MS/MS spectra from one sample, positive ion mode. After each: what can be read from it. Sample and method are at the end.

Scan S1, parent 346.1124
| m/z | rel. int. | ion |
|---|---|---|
| 60.0449 | 17 | C2H6NO+ |
| 60.0812 | 27 | C3H10N+ |
| 72.0809 | 43 | C4H10N+ |
| 85.0285 | 100 | C4H5O2+ |
| 86.0965 | 55 | C5H12N+ |
| 93.0700 | 24 | C7H9+ |
| 106.0498 | 95 | C3H8NO3+ |
| 107.0491 | 54 | C7H7O+ |
| 125.0596 | 43 | C7H9O2+ |
| 141.0182 | 22 | C6H5O4+ |
| 143.0704 | 22 | C7H11O3+ |
| 149.0600 | 25 | C9H9O2+ (C5H11NO7 lost) |
| 167.0702 | 25 | C9H11O3+ (C5H9NO6 lost) |
| 170.0814 | 19 | C8H12NO3+ (C6H8O6 lost) |
| 185.0812 | 20 | C9H13O4+ (C5H7NO5 lost) |
| 197.1278 | 48 |  |
| 207.1384 | 19 |  |
| 214.0672 | 29 |  |
| 224.0376 | 20 |  |
| 225.1241 | 18 |  |
| 240.1349 | 17 |  |
| 269.1021 | 21 | C13H17O6+ (CH3NO3 lost) |
Call: Ion formula C14H20NO9+; adduct and structure open. RT 1.0 min.

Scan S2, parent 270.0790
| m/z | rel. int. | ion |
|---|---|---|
| 61.0401 | 2 |  |
| 76.0218 | 3 |  |
| 79.0544 | 4 | C6H7+ (C6H9NO4S lost) |
| 105.0005 | 2 |  |
| 107.0492 | 100 | C7H7O+ (C5H9NO3S lost) |
| 108.0526 | 3 |  |
| 122.0270 | 25 | C3H8NO2S+ (C9H8O2 lost) |
| 131.0491 | 4 |  |
| 149.0598 | 23 | C9H9O2+ (C3H7NO2S lost) |
Call: C12H16NO4S+; most likely C12H15NO4S as [M+H]+. No structure assigned. Class: Carboxylic acids and derivatives. RT 1.8 min.
Candidates for C12H15NO4S [M+H]+, with the chance of each: NC(CSC(CC(=O)O)c1ccccc1)C(=O)O (in silico), p=0.21 | other, p=0.79

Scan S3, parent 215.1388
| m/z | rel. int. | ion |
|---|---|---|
| 55.0183 | 2 |  |
| 55.0547 | 3 | C4H7+ (C6H12N2O3 lost) |
| 70.0654 | 15 | C4H8N+ pyrrolinium (proline/pyrrolidine immonium) |
| 72.0810 | 83 | C4H10N+ valine immonium |
| 114.0664 | 2 |  |
| 116.0705 | 100 | C5H10NO2+ from *N1CCCC1C(=O)O |
| 117.0740 | 2 |  |
| 125.0708 | 3 | C6H9N2O+ (C4H10O2 lost) |
| 128.0706 | 4 |  |
| 129.0543 | 2 |  |
| 139.0025 | 9 |  |
| 140.0059 | 3 |  |
| 154.0861 | 2 |  |
| 168.0289 | 3 |  |
| 169.0608 | 9 |  |
| 170.0809 | 5 | C8H12NO3+ (C2H7N lost) |
| 196.0959 | 3 |  |
| 198.0760 | 6 |  |
| 215.1395 | 13 | C10H19N2O3+ precursor |
Call: Putatively Valylproline (C10H18N2O3, [M+H]+): C(=O)(C(N)C(C)C)N1CCCC1C(=O)O. Belongs to Organic acids and derivatives > Carboxylic acids and derivatives. RT 0.5 min.

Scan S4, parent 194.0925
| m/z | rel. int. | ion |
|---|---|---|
| 58.0655 | 4 |  |
| 61.0400 | 8 |  |
| 70.0654 | 7 | C4H8N+ (C5H4N2O2 lost) |
| 83.0490 | 4 |  |
| 89.0599 | 9 |  |
| 89.9633 | 5 |  |
| 105.0332 | 4 |  |
| 105.0699 | 13 | C8H9+ (CH3N3O2 lost) |
| 106.0648 | 4 | C7H8N+ (C2H4N2O2 lost) |
| 119.0852 | 4 |  |
| 120.0444 | 45 | C7H6NO+ (C2H6N2O lost) |
| 128.1066 | 4 |  |
| 133.0755 | 6 | C8H9N2+ (CH3NO2 lost) |
| 133.1010 | 5 |  |
| 134.0600 | 100 | C8H8NO+ (CH4N2O lost) |
| 135.0070 | 4 |  |
| 135.0441 | 17 | C8H7O2+ (CH5N3 lost) |
| 135.0629 | 4 |  |
| 139.1228 | 4 |  |
| 153.0541 | 5 |  |
| 175.1476 | 4 |  |
| 177.1021 | 4 |  |
Call: Ion formula C9H12N3O2+; adduct and structure open. RT 1.1 min.

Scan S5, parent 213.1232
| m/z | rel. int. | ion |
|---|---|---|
| 61.0288 | 4 | C2H5O2+ (C8H12N2O lost) |
| 70.0653 | 4 | C4H8N+ (C6H9NO3 lost) |
| 99.0804 | 30 | C6H11O+ (C4H6N2O2 lost) |
| 100.0836 | 3 |  |
| 114.0661 | 42 |  |
| 115.0695 | 3 |  |
| 123.0916 | 5 | C7H11N2+ (C3H6O3 lost) |
| 135.0915 | 51 | C8H11N2+ (C2H6O3 lost) |
| 139.0022 | 2 |  |
| 139.0865 | 3 |  |
| 147.0916 | 6 | C9H11N2+ (CH6O3 lost) |
| 149.1073 | 31 | C9H13N2+ (CH2O2 + H2O lost) |
| 151.0865 | 7 | C8H11N2O+ (C2H6O2 lost) |
| 159.0916 | 4 | C10H11N2+ (3 H2O lost) |
| 165.1020 | 6 | C9H13N2O+ (CH4O2 lost) |
| 170.0797 | 10 |  |
| 177.1021 | 75 | C10H13N2O+ (2 H2O lost) |
| 178.1055 | 4 |  |
| 185.1032 | 22 |  |
| 195.1126 | 49 | C10H15N2O2+ (H2O lost) |
| 196.1160 | 3 |  |
| 213.1233 | 100 | C10H17N2O3+ precursor |
Call: C10H17N2O3+; most likely C10H16N2O3 as [M+H]+. No structure assigned. Class: Diazines. RT 0.6 min.

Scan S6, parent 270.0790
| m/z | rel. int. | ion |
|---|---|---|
| 76.0217 | 3 |  |
| 79.0544 | 5 | C6H7+ (C6H9NO4S lost) |
| 85.0284 | 8 | C4H5O2+ (C8H11NO2S lost) |
| 95.0491 | 3 |  |
| 105.0003 | 2 |  |
| 107.0491 | 100 | C7H7O+ (C5H9NO3S lost) |
| 108.0524 | 3 |  |
| 122.0270 | 23 | C3H8NO2S+ (C9H8O2 lost) |
| 123.0438 | 3 |  |
| 127.0388 | 3 |  |
| 130.0499 | 5 | C5H8NO3+ (C7H8OS lost) |
| 131.0490 | 4 | C9H7O+ (C3H9NO3S lost) |
| 149.0597 | 24 | C9H9O2+ (C3H7NO2S lost) |
Call: C12H16NO4S+; most likely C12H15NO4S as [M+H]+. No structure assigned. Class: Carboxylic acids and derivatives. RT 1.3 min.
Candidates for C12H15NO4S [M+H]+, with the chance of each: NC(CSC(CC(=O)O)c1ccccc1)C(=O)O (in silico), p=0.21 | other, p=0.79

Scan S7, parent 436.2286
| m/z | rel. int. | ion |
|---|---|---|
| 60.0448 | 10 | C2H6NO+ |
| 61.0400 | 28 |  |
| 74.0602 | 38 | C3H8NO+ |
| 81.0337 | 5 | C5H5O+ |
| 84.0443 | 25 | C4H6NO+ |
| 86.0965 | 15 | C5H12N+ |
| 110.0712 | 12 | C5H8N3+ |
| 114.0661 | 27 | C4H8N3O+ |
| 120.0805 | 5 | C8H10N+ |
| 126.0549 | 100 | C6H8NO2+ |
| 127.0390 | 8 | C6H7O3+ |
| 130.0498 | 6 | C5H8NO3+ |
| 132.1018 | 14 | C6H14NO2+ |
| 138.0548 | 46 | C7H8NO2+ |
| 144.0657 | 43 | C6H10NO3+ |
| 156.0766 | 28 | C6H10N3O2+ |
| 165.0915 | 6 | C10H13O2+ |
| 168.0652 | 12 | C8H10NO3+ |
| 186.0757 | 43 | C8H12NO4+ |
| 187.1436 | 11 | C9H19N2O2+ |
| 204.0868 | 50 | C8H14NO5+ |
| 233.1493 | 65 | C10H21N2O4+ |
Call: C18H34N3O9+; most likely C18H33N3O9 as [M+H]+. No structure assigned. Class: Organooxygen compounds. RT 0.7 min.
Candidates for C18H33N3O9 [M+H]+, with the chance of each: CC(=O)NC1C(OC(C)C(N)C(=O)NC(CC(C)C)C(=O)O)OC(CO)C(O)C1O (in silico), p=0.10 | CCC(C)C(NC(=O)C(N)C(C)OC1OC(CO)C(O)C(O)C1NC(C)=O)C(=O)O (in silico), p=0.06 | other, p=0.84

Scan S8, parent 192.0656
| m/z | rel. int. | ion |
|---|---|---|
| 61.0401 | 18 |  |
| 69.0704 | 6 |  |
| 89.9637 | 21 |  |
| 91.0543 | 20 | C7H7+ (C3H3NO3 lost) |
| 117.0697 | 8 | C9H9+ (CHNO3 lost) |
| 124.9771 | 7 |  |
| 128.0524 | 5 |  |
| 128.1072 | 11 |  |
| 131.0855 | 9 |  |
| 131.9858 | 5 |  |
| 132.9697 | 8 |  |
| 133.0648 | 5 | C9H9O+ (CHNO2 lost) |
| 145.1012 | 15 |  |
| 146.0600 | 100 | C9H8NO+ (CH2O2 lost) |
| 148.9886 | 6 |  |
| 149.9722 | 7 |  |
| 149.9960 | 14 |  |
| 163.0585 | 10 |  |
| 166.9988 | 5 |  |
| 168.9465 | 6 |  |
| 174.0546 | 9 | C10H8NO2+ (H2O lost) |
| 192.0665 | 6 | C10H10NO3+ precursor |
Call: C10H10NO3+; most likely C10H9NO3 as [M+H]+. No structure assigned. RT 1.7 min.

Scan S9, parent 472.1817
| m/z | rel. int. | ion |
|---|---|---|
| 60.0812 | 9 | C3H10N+ |
| 84.0808 | 3 |  |
| 85.0284 | 72 | C4H5O2+ |
| 86.0965 | 4 | C5H12N+ |
| 107.0491 | 7 | C7H7O+ |
| 114.0661 | 12 |  |
| 120.0441 | 5 | C7H6NO+ |
| 130.0493 | 3 |  |
| 130.0860 | 3 |  |
| 135.0438 | 4 |  |
| 141.0180 | 6 | C6H5O4+ |
| 144.1018 | 4 |  |
| 237.0748 | 12 | C12H13O5+ |
| 296.1484 | 100 | C15H22NO5+ (C6H8O6 lost) |
| 297.1522 | 6 |  |
| 472.1810 | 15 | C21H30NO11+ precursor |
Call: C21H30NO11+; most likely C21H29NO11 as [M+H]+. No structure assigned. Class: Organooxygen compounds. RT 0.6 min.
Candidates for C21H29NO11 [M+H]+, with the chance of each: C[N+](C)(C)CC(CC(=O)[O-])OC(=O)Cc1ccccc1OC1OC(C(=O)O)C(O)C(O)C1O (in silico), p=0.11 | other, p=0.89

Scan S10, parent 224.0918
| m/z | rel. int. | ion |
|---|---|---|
| 60.0448 | 37 | C2H6NO+ (C9H8O3 lost) |
| 61.0400 | 2 |  |
| 88.0394 | 34 | C3H6NO2+ (C8H8O2 lost) |
| 91.0543 | 73 | C7H7+ (C4H7NO4 lost) |
| 92.0575 | 2 |  |
| 105.0335 | 4 |  |
| 106.0499 | 100 | C3H8NO3+ (C8H6O lost) |
| 113.0597 | 3 |  |
| 126.0220 | 3 |  |
| 150.0551 | 4 |  |
| 154.0497 | 2 |  |
| 160.0752 | 2 |  |
| 178.0856 | 3 |  |
| 206.0808 | 5 | C11H12NO3+ (H2O lost) |
Call: Ion formula C11H14NO4+; adduct and structure open. Class: Carboxylic acids and derivatives. RT 1.4 min.

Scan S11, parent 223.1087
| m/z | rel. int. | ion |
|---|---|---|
| 61.0400 | 5 |  |
| 81.0700 | 10 | C6H9+ (C5H6N2O3 lost) |
| 94.0651 | 4 | C6H8N+ (C5H7NO3 lost) |
| 95.0855 | 10 | C7H11+ (C4H4N2O3 lost) |
| 98.0598 | 2 |  |
| 114.0661 | 4 |  |
| 114.0913 | 19 | C6H12NO+ (C5H3NO2 lost) |
| 116.0706 | 4 |  |
| 120.0807 | 100 | C8H10N+ (C3H5NO3 lost) |
| 121.0843 | 2 |  |
| 123.0804 | 16 | C8H11O+ (C3H4N2O2 lost) |
| 134.0269 | 3 |  |
| 141.0909 | 8 | C8H13O2+ (C3H2N2O lost) |
| 159.0637 | 4 |  |
| 163.0025 | 3 |  |
| 176.0896 | 10 |  |
| 176.1068 | 8 |  |
| 178.0876 | 5 |  |
| 180.1017 | 5 | C10H14NO2+ (HNCO lost) |
| 205.0880 | 4 |  |
| 206.1173 | 3 |  |
| 223.1099 | 5 | C11H15N2O3+ precursor |
Call: C11H15N2O3+; most likely C11H14N2O3 as [M+H]+. No structure assigned. Class: Carboxylic acids and derivatives. RT 0.6 min.

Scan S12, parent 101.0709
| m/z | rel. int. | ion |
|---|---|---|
| 55.0547 | 5 |  |
| 56.0500 | 5 | C3H6N+ (CH3NO lost) |
| 56.9653 | 8 |  |
| 59.0608 | 3 |  |
| 60.0449 | 2 |  |
| 61.0401 | 100 |  |
| 68.0078 | 3 |  |
| 77.0130 | 14 |  |
| 83.0492 | 2 |  |
| 84.0445 | 7 | C4H6NO+ (NH3 lost) |
| 86.0181 | 5 |  |
Call: C4H9N2O+; most likely C4H8N2O as [M+H]+. No structure assigned. RT 1.7 min.

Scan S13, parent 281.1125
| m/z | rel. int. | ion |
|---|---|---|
| 83.0604 | 5 | C4H7N2+ (C9H10O5 lost) |
| 84.0444 | 20 | C4H6NO+ (C9H11NO4 lost) |
| 101.0709 | 3 | C4H9N2O+ (C9H8O4 lost) |
| 107.0491 | 18 | C7H7O+ (C6H10N2O4 lost) |
| 120.0808 | 4 |  |
| 121.0841 | 4 |  |
| 129.0658 | 13 | C5H9N2O2+ (C8H8O3 lost) |
| 130.0498 | 100 | C5H8NO3+ (C8H9NO2 lost) |
| 131.0533 | 2 |  |
| 132.0654 | 5 |  |
| 133.0690 | 3 |  |
| 135.0439 | 3 | C8H7O2+ (C5H10N2O3 lost) |
| 147.0763 | 10 | C5H11N2O3+ (C8H6O2 lost) |
| 152.0706 | 13 | C8H10NO2+ (C5H7NO3 lost) |
Call: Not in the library, but it fragments like a known compound (NC(=O)CCC(NC(=O)CCc1ccccc1)C(=O)O) offset by +1.9793 = +O -CH2. So [M+H]+ of C13H16N2O5. RT 0.7 min.

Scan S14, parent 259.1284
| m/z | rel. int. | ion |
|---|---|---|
| 61.0401 | 11 |  |
| 84.0808 | 22 | C5H10N+ (C6H9NO5 lost) |
| 95.0490 | 4 |  |
| 107.0489 | 9 | C7H7O+ (C4H12N2O4 lost) |
| 111.0918 | 14 | C6H11N2+ (C5H8O5 lost) |
| 112.0756 | 100 | C6H10NO+ (C5H9NO4 lost) |
| 125.0707 | 12 | C6H9N2O+ (C5H10O4 lost) |
| 126.0912 | 43 | C7H12NO+ (C4H7NO4 lost) |
| 152.0577 | 5 |  |
| 153.0662 | 12 | C7H9N2O2+ (C4H10O3 lost) |
| 153.1021 | 40 | C8H13N2O+ (C3H6O4 lost) |
| 154.0868 | 7 | C8H12NO2+ (C3H7NO3 lost) |
| 171.1128 | 13 | C8H15N2O2+ (C3H4O3 lost) |
| 175.1075 | 6 | C7H15N2O3+ (C4H4O2 lost) |
| 177.0917 | 4 |  |
| 189.1237 | 7 | C8H17N2O3+ (C3H2O2 lost) |
| 195.1138 | 13 |  |
| 199.1078 | 6 | C9H15N2O3+ (C2H4O2 lost) |
| 213.1233 | 10 | C10H17N2O3+ (CH2O2 lost) |
| 217.1192 | 14 |  |
| 231.1122 | 4 |  |
| 242.1387 | 2 |  |
Call: C11H19N2O5+; most likely C11H18N2O5 as [M+H]+. No structure assigned. Class: Carboxylic acids and derivatives. RT 1.2 min.

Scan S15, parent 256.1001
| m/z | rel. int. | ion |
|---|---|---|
| 61.0400 | 3 |  |
| 84.0807 | 3 |  |
| 89.0597 | 3 |  |
| 91.0542 | 100 | C7H7+ (C5H11NO3S lost) |
| 92.0575 | 5 |  |
| 105.0699 | 58 | C8H9+ (C4H9NO3S lost) |
| 106.0732 | 2 |  |
| 110.0712 | 3 |  |
| 117.0698 | 53 | C9H9+ (C3H9NO3S lost) |
| 118.0733 | 3 |  |
| 122.0269 | 21 | C3H8NO2S+ (C9H10O lost) |
| 131.0468 | 3 |  |
| 133.0650 | 2 |  |
| 135.0804 | 13 | C9H11O+ (C3H7NO2S lost) |
| 177.0295 | 4 |  |
Call: C12H18NO3S+; most likely C12H17NO3S as [M+H]+. No structure assigned. RT 1.8 min.
Candidates for C12H17NO3S [M+H]+, with the chance of each: NC(CSC(CCO)c1ccccc1)C(=O)O (in silico), p=0.16 | other, p=0.84

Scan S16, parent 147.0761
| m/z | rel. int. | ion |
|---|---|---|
| 84.0445 | 100 | C4H6NO+ (CH5NO2 lost) |
| 84.0808 | 4 |  |
| 86.0601 | 20 |  |
| 100.0757 | 5 |  |
| 101.0710 | 6 | C4H9N2O+ (CH2O2 lost) |
| 102.0549 | 5 | C4H8NO2+ (CH3NO lost) |
| 130.0499 | 79 | C5H8NO3+ (NH3 lost) |
| 131.0537 | 2 |  |
| 147.0768 | 4 | C5H11N2O3+ precursor |
Call: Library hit: Glutamine; C5H10N2O3; [M+H]+; N=C(O)CCC(N)C(=O)O. Compound class: Organic acids and derivatives / Carboxylic acids and derivatives. RT 1.5 min.

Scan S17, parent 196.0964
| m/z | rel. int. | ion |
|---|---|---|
| 61.0401 | 3 |  |
| 70.0655 | 8 | C4H8N+ (C6H6O3 lost) |
| 89.0596 | 7 | C4H9O2+ (C6H5NO lost) |
| 105.0700 | 2 |  |
| 109.0760 | 5 |  |
| 111.0440 | 4 |  |
| 120.0444 | 39 | C7H6NO+ (C3H8O2 lost) |
| 121.0284 | 100 | C7H5O2+ (C3H9NO lost) |
| 122.0318 | 3 |  |
| 133.0759 | 3 |  |
| 134.0967 | 4 |  |
| 136.0756 | 4 |  |
| 137.0595 | 2 |  |
| 150.0660 | 3 |  |
| 150.0913 | 9 | C9H12NO+ (CH2O2 lost) |
| 151.0750 | 4 |  |
| 151.0865 | 12 |  |
| 152.0705 | 10 | C8H10NO2+ (C2H4O lost) |
| 168.1018 | 5 | C9H14NO2+ (CO lost) |
| 178.0861 | 17 | C10H12NO2+ (H2O lost) |
| 179.0814 | 2 |  |
| 196.0961 | 63 | C10H14NO3+ precursor |
Call: Ion formula C10H14NO3+; adduct and structure open. RT 1.0 min.

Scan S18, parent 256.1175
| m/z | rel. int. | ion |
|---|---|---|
| 60.0812 | 7 | C3H10N+ (C9H8O5 lost) |
| 84.0809 | 3 |  |
| 85.0285 | 100 | C4H5O2+ (C8H13NO3 lost) |
| 113.0232 | 4 |  |
| 114.0661 | 5 |  |
| 142.0862 | 6 | C7H12NO2+ (C5H6O3 lost) |
| 144.1018 | 5 | C7H14NO2+ (C5H4O3 lost) |
| 197.0444 | 11 | C9H9O5+ (C3H9N lost) |
| 256.1174 | 28 | C12H18NO5+ precursor |
Call: Ion formula C12H18NO5+; adduct and structure open. RT 0.5 min.

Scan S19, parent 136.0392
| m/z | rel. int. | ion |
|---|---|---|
| 55.0183 | 1 |  |
| 73.0286 | 1 |  |
| 79.0543 | 2 |  |
| 80.0496 | 33 | C5H6N+ (C2O2 lost) |
| 81.0529 | 1 |  |
| 91.0542 | 7 |  |
| 93.0701 | 1 |  |
| 94.0652 | 2 |  |
| 95.0365 | 1 |  |
| 95.0491 | 1 |  |
| 107.0491 | 1 |  |
| 108.0443 | 50 | C6H6NO+ (CO lost) |
| 108.0806 | 1 |  |
| 109.0475 | 2 |  |
| 109.0648 | 1 |  |
| 119.0492 | 1 |  |
| 123.0314 | 3 |  |
| 126.0549 | 9 |  |
| 136.0393 | 100 | C7H6NO2+ precursor |
Call: Ion formula C7H6NO2+; adduct and structure open. Class: Benzene and substituted derivatives. RT 0.7 min.

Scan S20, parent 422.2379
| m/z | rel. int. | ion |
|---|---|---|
| 69.0701 | 24 | C5H9+ |
| 70.0653 | 6 |  |
| 83.0490 | 8 | C5H7O+ |
| 85.0286 | 9 | C4H5O2+ |
| 95.0854 | 34 | C7H11+ |
| 97.1012 | 12 | C7H13+ |
| 107.0855 | 18 | C8H11+ |
| 109.1012 | 32 | C8H13+ |
| 119.0855 | 25 | C9H11+ |
| 121.1007 | 9 | C9H13+ |
| 123.0803 | 7 | C8H11O+ |
| 123.1166 | 8 | C9H15+ |
| 125.0959 | 8 | C8H13O+ |
| 133.1010 | 21 | C10H13+ |
| 135.1169 | 37 | C10H15+ |
| 137.0960 | 69 | C9H13O+ |
| 165.1634 | 9 | C12H21+ |
| 175.1481 | 86 | C13H19+ |
| 193.1587 | 100 | C13H21O+ |
| 194.1620 | 7 |  |
| 211.1698 | 10 | C13H23O2+ |
| 247.0429 | 6 |  |
Call: Tentative composition C19H36NO9+. RT 1.1 min.

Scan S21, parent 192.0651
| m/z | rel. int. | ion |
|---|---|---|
| 61.0400 | 11 |  |
| 81.0334 | 4 | C5H5O+ (C5H5NO2 lost) |
| 87.0439 | 3 |  |
| 89.9636 | 4 |  |
| 94.0651 | 29 | C6H8N+ (C4H2O3 lost) |
| 99.0076 | 15 | C4H3O3+ (C6H7N lost) |
| 104.0493 | 15 | C7H6N+ (C3H4O3 lost) |
| 118.0650 | 3 |  |
| 121.0280 | 3 |  |
| 128.1067 | 3 |  |
| 132.0443 | 14 | C8H6NO+ (C2H4O2 lost) |
| 136.0757 | 4 | C8H10NO+ (C2O2 lost) |
| 146.0599 | 100 | C9H8NO+ (CH2O2 lost) |
| 146.0960 | 13 |  |
| 147.0640 | 4 |  |
| 149.0224 | 13 | C8H5O3+ (C2H5N lost) |
| 149.9959 | 4 |  |
| 150.0548 | 26 | C8H8NO2+ (C2H2O lost) |
| 164.0700 | 4 | C9H10NO2+ (CO lost) |
| 167.0329 | 4 |  |
| 174.0548 | 39 | C10H8NO2+ (H2O lost) |
| 192.0626 | 10 |  |
Call: Ion formula C10H10NO3+; adduct and structure open. RT 0.5 min.

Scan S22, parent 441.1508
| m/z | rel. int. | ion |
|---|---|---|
| 83.0605 | 6 | C4H7N2+ |
| 84.0445 | 38 | C4H6NO+ |
| 85.0284 | 7 | C4H5O2+ |
| 91.0544 | 14 | C7H7+ |
| 105.0335 | 31 | C7H5O+ |
| 118.0652 | 28 | C8H8N+ |
| 129.0658 | 27 | C5H9N2O2+ |
| 130.0499 | 100 | C5H8NO3+ |
| 136.0757 | 45 | C8H10NO+ |
| 141.0183 | 9 | C6H5O4+ |
| 147.0762 | 10 | C5H11N2O3+ |
| 180.0657 | 12 | C9H10NO3+ |
| 196.0602 | 6 | C9H10NO4+ |
| 204.0441 | 5 |  |
| 247.1081 | 14 | C13H15N2O3+ (C6H10O7 lost) |
| 248.0914 | 7 | C13H14NO4+ (C6H11NO6 lost) |
| 265.1199 | 12 |  |
| 288.0703 | 11 | C11H14NO8+ (C8H11NO2 lost) |
| 311.1228 | 31 | C14H19N2O6+ (C5H6O4 lost) |
| 312.1250 | 5 |  |
| 329.1346 | 23 | C14H21N2O7+ (C5H4O3 lost) |
| 381.0943 | 11 | C16H17N2O9+ (C3H8O lost) |
Call: C19H25N2O10+; most likely C19H24N2O10 as [M+H]+. No structure assigned. Class: Carboxylic acids and derivatives. RT 1.4 min.
Candidates for C19H24N2O10 [M+H]+, with the chance of each: NC(=O)CCC(NC(=O)Cc1ccccc1)C(=O)OC1OC(C(=O)O)C(O)C(O)C1O (in silico), p=0.13 | other, p=0.87

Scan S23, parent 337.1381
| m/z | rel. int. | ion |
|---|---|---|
| 81.0701 | 13 | C6H9+ |
| 85.0649 | 18 | C5H9O+ |
| 109.0646 | 16 | C7H9O+ |
| 114.0663 | 18 |  |
| 120.0807 | 89 | C8H10N+ |
| 127.0753 | 100 | C7H11O2+ |
| 130.0650 | 22 | C9H8N+ |
| 132.0807 | 18 | C9H10N+ |
| 142.0502 | 10 | C6H8NO3+ (C10H13NO3 lost) |
| 144.0808 | 14 | C10H10N+ (C6H11NO6 lost) |
| 146.0602 | 32 | C9H8NO+ (C7H13NO5 lost) |
| 156.0810 | 20 | C11H10N+ (C5H11NO6 lost) |
| 162.0549 | 79 | C9H8NO2+ (C7H13NO4 lost) |
| 168.0809 | 10 | C12H10N+ (C4H11NO6 lost) |
| 188.0549 | 17 | C7H10NO5+ (C9H11NO lost) |
| 188.0706 | 66 | C11H10NO2+ (C5H11NO4 lost) |
| 202.0860 | 11 | C12H12NO2+ (C4H9NO4 lost) |
| 229.0969 | 57 | C13H13N2O2+ (C3H8O4 lost) |
| 235.1076 | 71 | C12H15N2O3+ (C4H6O3 lost) |
| 301.1175 | 15 | C16H17N2O4+ (2 H2O lost) |
| 302.1009 | 30 |  |
| 319.1279 | 16 | C16H19N2O5+ (H2O lost) |
Call: C16H21N2O6+; most likely C16H20N2O6 as [M+H]+. No structure assigned. RT 0.9 min.

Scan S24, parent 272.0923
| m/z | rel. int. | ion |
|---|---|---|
| 61.0400 | 3 |  |
| 81.0700 | 2 | C6H9+ (C4H10NNaO4S lost) |
| 88.0394 | 2 | C3H6NO2+ (C7H13NaO2S lost) |
| 91.0542 | 1 | C7H7+ (C3H12NNaO4S lost) |
| 107.0492 | 23 | C7H7O+ (C3H12NNaO3S lost) |
| 108.0524 | 11 |  |
| 122.0271 | 4 | C3H8NO2S+ (C7H11NaO2 lost) |
| 123.0803 | 2 | C8H11O+ (C2H8NNaO3S lost) |
| 124.0228 | 3 |  |
| 133.0647 | 4 | C9H9O+ (CH10NNaO3S lost) |
| 147.0802 | 3 | C10H11O+ (H8NNaO3S lost) |
| 149.0595 | 4 | C9H9O2+ (CH10NNaO2S lost) |
| 150.0632 | 3 |  |
| 152.0318 | 8 | C5H7NNaO3+ (C5H12OS lost) |
| 184.0769 | 1 | C7H15NNaOS+ (C3H4O3 lost) |
| 186.0194 | 29 | C5H9NNaO3S+ (C5H10O lost) |
| 207.0633 | 8 |  |
| 211.1081 | 4 |  |
| 213.0213 | 3 |  |
| 230.0826 | 2 | C8H17NNaO3S+ (C2H2O lost) |
| 253.1550 | 2 |  |
| 272.0924 | 100 | C10H19NNaO4S+ precursor |
Call: C10H19NNaO4S+; most likely C10H19NO4S as [M+Na]+. No structure assigned. Class: Carboxylic acids and derivatives. RT 1.4 min.
Candidates for C10H19NO4S [M+Na]+, with the chance of each: N-acetylfelinine*, CC(=O)NC(CSC(C)(C)CCO)C(=O)O, p=0.29 | other, p=0.71

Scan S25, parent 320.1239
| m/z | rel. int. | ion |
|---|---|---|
| 56.0499 | 7 | C3H6N+ |
| 70.0289 | 4 | C3H4NO+ |
| 85.0287 | 4 | C4H5O2+ |
| 86.0965 | 17 | C5H12N+ |
| 99.0552 | 26 | C4H7N2O+ |
| 117.0369 | 6 |  |
| 120.0808 | 100 | C8H10N+ |
| 122.0274 | 8 |  |
| 127.0502 | 74 | C5H7N2O2+ (C10H11NO3 lost) |
| 146.0605 | 5 | C9H8NO+ (C6H10N2O4 lost) |
| 155.0451 | 9 | C6H7N2O3+ (C9H11NO2 lost) |
| 159.0924 | 4 | C10H11N2+ (C5H7NO5 lost) |
| 163.0750 | 5 | C10H11O2+ (C5H7N3O3 lost) |
| 166.0863 | 5 | C9H12NO2+ (C6H6N2O3 lost) |
| 188.0704 | 13 | C11H10NO2+ (C4H8N2O3 lost) |
| 189.0908 | 5 | C12H13O2+ (C3H5N3O3 lost) |
| 207.1023 | 6 | C12H15O3+ (C3H3N3O2 lost) |
| 217.0388 | 8 |  |
| 221.1174 | 4 | C13H17O3+ (C2HN3O2 lost) |
| 267.1229 | 7 |  |
| 274.1183 | 67 | C14H16N3O3+ (CH2O2 lost) |
| 275.1221 | 6 |  |
Call: C15H18N3O5+; most likely C15H17N3O5 as [M+H]+. No structure assigned. RT 1.7 min.

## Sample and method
Organism or sample type: Homo sapiens
Mass spectrometer: Q Exactive
Method: C18 RP-UHPLC, positive mode, Q Exactive
Material: urine
Dataset: IIN - Seed Urine Data
Repository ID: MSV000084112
